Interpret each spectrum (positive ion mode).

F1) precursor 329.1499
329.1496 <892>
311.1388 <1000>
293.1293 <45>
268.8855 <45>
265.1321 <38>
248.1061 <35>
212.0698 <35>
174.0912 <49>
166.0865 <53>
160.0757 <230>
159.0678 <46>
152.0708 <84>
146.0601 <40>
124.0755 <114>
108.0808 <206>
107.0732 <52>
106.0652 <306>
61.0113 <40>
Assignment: Likely formula C18H20N2O4 ([M+H]+, ion C18H21N2O4+). Eluted at 0.7 min.
Annotated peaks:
  106.0652 = C7H8N+
  108.0808 = C7H10N+
  124.0755 = C7H10NO+
  152.0708 = C8H10NO2+
  160.0757 = C10H10NO+
  166.0865 = C9H12NO2+
  174.0912 = C11H12NO+
  293.1293 = C18H17N2O2+ loss of 2 H2O
  311.1388 = C18H19N2O3+ loss of H2O
  329.1496 = C18H21N2O4+ (precursor)

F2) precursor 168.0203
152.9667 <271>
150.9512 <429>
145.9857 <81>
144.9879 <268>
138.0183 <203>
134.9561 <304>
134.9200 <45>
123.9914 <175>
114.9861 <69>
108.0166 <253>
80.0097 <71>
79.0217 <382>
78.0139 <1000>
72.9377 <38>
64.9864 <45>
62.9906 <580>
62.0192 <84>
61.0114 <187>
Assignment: Unassigned. Eluted at 0.7 min.

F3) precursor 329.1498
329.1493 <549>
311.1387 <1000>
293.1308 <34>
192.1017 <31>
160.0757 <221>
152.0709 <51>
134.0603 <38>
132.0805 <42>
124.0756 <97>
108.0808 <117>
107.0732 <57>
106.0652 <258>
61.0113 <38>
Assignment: Likely formula C18H20N2O4 ([M+H]+, ion C18H21N2O4+). Eluted at 0.8 min.
Annotated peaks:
  106.0652 = C7H8N+
  108.0808 = C7H10N+
  124.0756 = C7H10NO+
  132.0805 = C9H10N+
  152.0709 = C8H10NO2+
  160.0757 = C10H10NO+
  311.1387 = C18H19N2O3+ loss of H2O
  329.1493 = C18H21N2O4+ (precursor)

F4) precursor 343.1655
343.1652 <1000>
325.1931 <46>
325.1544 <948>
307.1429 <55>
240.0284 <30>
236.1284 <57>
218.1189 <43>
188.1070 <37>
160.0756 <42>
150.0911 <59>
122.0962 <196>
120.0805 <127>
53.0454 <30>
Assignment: Likely formula C19H22N2O4 ([M+H]+, ion C19H23N2O4+). Eluted at 0.8 min.
Annotated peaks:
  120.0805 = C8H10N+
  122.0962 = C8H12N+
  150.0911 = C9H12NO+
  160.0756 = C10H10NO+
  218.1189 = C13H16NO2+
  236.1284 = C13H18NO3+
  307.1429 = C19H19N2O2+ loss of 2 H2O
  325.1544 = C19H21N2O3+ loss of H2O
  343.1652 = C19H23N2O4+ (precursor)

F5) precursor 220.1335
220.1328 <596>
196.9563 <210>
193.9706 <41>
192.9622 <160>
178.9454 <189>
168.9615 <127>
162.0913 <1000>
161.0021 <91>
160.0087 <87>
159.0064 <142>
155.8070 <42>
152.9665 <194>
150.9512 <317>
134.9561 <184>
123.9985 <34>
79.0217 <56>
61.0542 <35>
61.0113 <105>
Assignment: No annotation. Eluted at 0.9 min.

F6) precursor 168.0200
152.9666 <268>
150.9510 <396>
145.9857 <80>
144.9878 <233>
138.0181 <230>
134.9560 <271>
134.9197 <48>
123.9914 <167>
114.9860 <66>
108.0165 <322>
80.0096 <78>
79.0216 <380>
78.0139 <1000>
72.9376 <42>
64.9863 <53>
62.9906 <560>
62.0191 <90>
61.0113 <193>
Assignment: Unassigned. Eluted at 1.0 min.

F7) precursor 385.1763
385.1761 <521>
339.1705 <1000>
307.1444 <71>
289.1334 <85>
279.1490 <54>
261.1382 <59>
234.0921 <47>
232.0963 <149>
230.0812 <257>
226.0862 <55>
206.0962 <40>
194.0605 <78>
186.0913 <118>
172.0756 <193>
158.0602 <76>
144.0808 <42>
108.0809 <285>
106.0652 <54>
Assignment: Likely formula C21H24N2O5 ([M+H]+, ion C21H25N2O5+). Eluted at 1.1 min.
Annotated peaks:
  106.0652 = C7H8N+
  108.0809 = C7H10N+
  144.0808 = C10H10N+
  158.0602 = C10H8NO+
  172.0756 = C11H10NO+
  186.0913 = C12H12NO+
  194.0605 = C13H8NO+
  206.0962 = C15H12N+
  226.0862 = C14H12NO2+
  230.0812 = C13H12NO3+
  232.0963 = C13H14NO3+
  234.0921 = C16H12NO+
  261.1382 = C18H17N2+
  279.1490 = C18H19N2O+
  289.1334 = C19H17N2O+ loss of C2H8O4
  307.1444 = C19H19N2O2+ loss of C2H6O3
  339.1705 = C20H23N2O3+ loss of CH2O2
  385.1761 = C21H25N2O5+ (precursor)

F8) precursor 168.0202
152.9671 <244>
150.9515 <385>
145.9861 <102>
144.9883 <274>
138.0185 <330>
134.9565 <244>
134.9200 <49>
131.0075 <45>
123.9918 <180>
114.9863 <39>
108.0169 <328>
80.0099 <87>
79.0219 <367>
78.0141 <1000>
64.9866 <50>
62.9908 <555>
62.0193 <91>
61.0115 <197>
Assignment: Unknown. Eluted at 1.1 min.

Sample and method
Acquired on: LTQ Orbitrap
Preparation in this study: Purified compounds analysed on an LTQ Orbitrap in positive mode.
Run type: standard
Material: purified plant natural compounds
Method: LTQ Orbitrap, positive mode
Study: MSMS-Chooser-[PF077-STDS-01]
Keywords: Natural Products, Plant isolated compounds
MassIVE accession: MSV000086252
